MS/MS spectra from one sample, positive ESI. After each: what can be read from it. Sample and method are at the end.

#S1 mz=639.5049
STRONG (over 30%): [89.0584 133.0856 177.1121 639.5062 [precursor]]
MEDIUM (5 to 30%): [117.0906 [C6H13O2+] 221.1373 265.1684 313.3102 [C20H41O2+] 353.2172 [C16H33O8+] 357.3353 [C22H45O3+] 415.2525 [C18H39O10+] 551.4553 635.9230 636.4160]
Annotation: Ion C34H71O10+, likely [M+H]+ of C34H70O10; structure open. Likely class: Organooxygen compounds. (p = 0.93). Retention 462 s.
Candidates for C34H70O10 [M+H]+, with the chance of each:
CCCCCCCCCCCCCCCCOCCOCCOCCOCCOCCOCCOCCOCCOCCO: 0.45
other: 0.55

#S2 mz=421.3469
STRONG (over 30%): [217.1579 [C15H21O+] 421.3446 [precursor]]
MEDIUM (5 to 30%): [109.0997 119.0846 [C9H11+] 121.1008 [C9H13+] 133.1008 [C10H13+] 135.1172 [C10H15+] 143.0863 [C11H11+] 159.1135 173.1325 [C13H17+] 175.1475 [C13H19+] 177.1620 218.1626 325.2508 [C23H33O+ (C7H12 lost)]]
Annotation: Composition C30H45O+; not identified further. (p = 0.98). Retention 509 s.

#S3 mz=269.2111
STRONG (over 30%): [251.2007 [C16H27O2+ (H2O lost)] 269.2135 [precursor]]
MEDIUM (5 to 30%): [82.0691 98.1036 109.0988 135.1195 173.0729 215.1843 224.0953 227.0945 235.0877 249.1015 250.1455 252.1958]
Annotation: Composition C16H29O3+; not identified further. (p = 0.96). Retention 265 s.

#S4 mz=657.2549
STRONG (over 30%): [181.0497 [C9H9O4+] 343.1016 [C15H19O9+]]
MEDIUM (5 to 30%): [182.0526 199.0621 325.0913 [C15H17O8+] 344.1076]
WEAK (up to 5%): [133.0638 [C9H9O+] 283.0809 297.1494 321.1470 [C21H21O3+] 339.1581 [C21H23O4+] 345.1082 433.1499 655.3480]
Annotation: Ion C34H41O13+, likely [M+H]+ of C34H40O13; structure open. (p = 0.80). Retention 214 s.
Candidates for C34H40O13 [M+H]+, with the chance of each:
COc1cc(C(=O)OCC2OC(OC(CCc3ccc(O)cc3)CC(=O)CCc3ccc(O)cc3)C(O)C(O)C2O)cc(OC)c1O (in silico): 0.12
other: 0.88

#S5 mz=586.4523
STRONG (over 30%): [586.4530 [precursor]]
MEDIUM (5 to 30%): [85.1016 [C6H13+] 89.0570 133.0851 [C6H13O3+] 141.1647 177.1127 [C8H17O4+] 371.2274 [C16H35O9+] 411.2559 569.4246 [C29H61O10+ (NH3 lost)] 570.4257]
WEAK (up to 5%): [199.2107 265.1659 [C15H23NO3+•] 372.2281 429.2693 [C19H41O10+]]
Annotation: Ion C29H64NO10+, likely [M+NH4]+ of C29H60O10; structure open. (p = 0.96). Retention 363 s.
Candidates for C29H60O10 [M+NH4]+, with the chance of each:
CCCCCCCCCCOCC(C)OCCOCCOCCOCCOCCOCCOCCOCCO (in silico): 0.12
other: 0.88

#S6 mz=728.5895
STRONG (over 30%): [728.5869 [precursor]]
MEDIUM (5 to 30%): [89.0581 133.0850 177.1140 667.5309 668.5368 711.5602 [C38H79O11+ (NH3 lost)] 712.5657]
WEAK (up to 5%): [87.0421 99.0793 [C6H11O+] 117.0908 [C6H13O2+] 221.1396 233.1772 [C15H23NO+•] 265.1620]
Annotation: Composition C38H82NO11+; not identified further. (p = 0.95). Retention 495 s.

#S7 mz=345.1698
STRONG (over 30%): [137.0592 [C8H9O2+] 163.0745 [C10H11O2+] 181.0491 [C9H9O4+]]
MEDIUM (5 to 30%): [122.0359 131.0473 133.0633 138.0635 145.0632 182.0538 189.0910 [C12H13O2+] 295.1332 [C19H19O3+ (CH6O2 lost)] 325.0894 327.1594 [C20H23O4+ (H2O lost)] 343.0970]
Annotation: Composition C20H25O5+; not identified further. (p = 1.00). Retention 169 s.

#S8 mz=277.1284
STRONG (over 30%): [157.0496 [C7H9O4+]]
MEDIUM (5 to 30%): [129.0124 133.0502 [C5H9O4+] 139.0014 157.0072 158.0540 162.0915 203.0916 [C9H15O5+ (C3H6O2 lost)] 277.1301 [precursor]]
WEAK (up to 5%): [107.0861 [C8H11+] 121.1019 [C9H13+] 134.0500 154.0628 217.0749]
Annotation: C12H20O7, seen as [M+H]+; assigned to Triethyl citrate, CCOC(=O)CC(O)(CC(=O)OCC)C(=O)OCC. (p = 0.91). Retention 215 s.
Candidates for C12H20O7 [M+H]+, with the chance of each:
Triethyl citrate, CCOC(=O)CC(O)(CC(=O)OCC)C(=O)OCC: 0.91
other: 0.09

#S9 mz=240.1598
STRONG (over 30%): [222.1489 [C13H20NO2+ (H2O lost)] 240.1565 [precursor]]
MEDIUM (5 to 30%): [110.1030 123.0771 135.1164 [C10H15+] 154.1254 176.0950 178.1643 189.0814 194.1540 [C12H20NO+ (CH2O2 lost)] 203.1008 204.1148 223.1565 [C13H21NO2+•] 230.1118]
Annotation: Composition C13H22NO3+; not identified further. (p = 0.97). Retention 245 s.
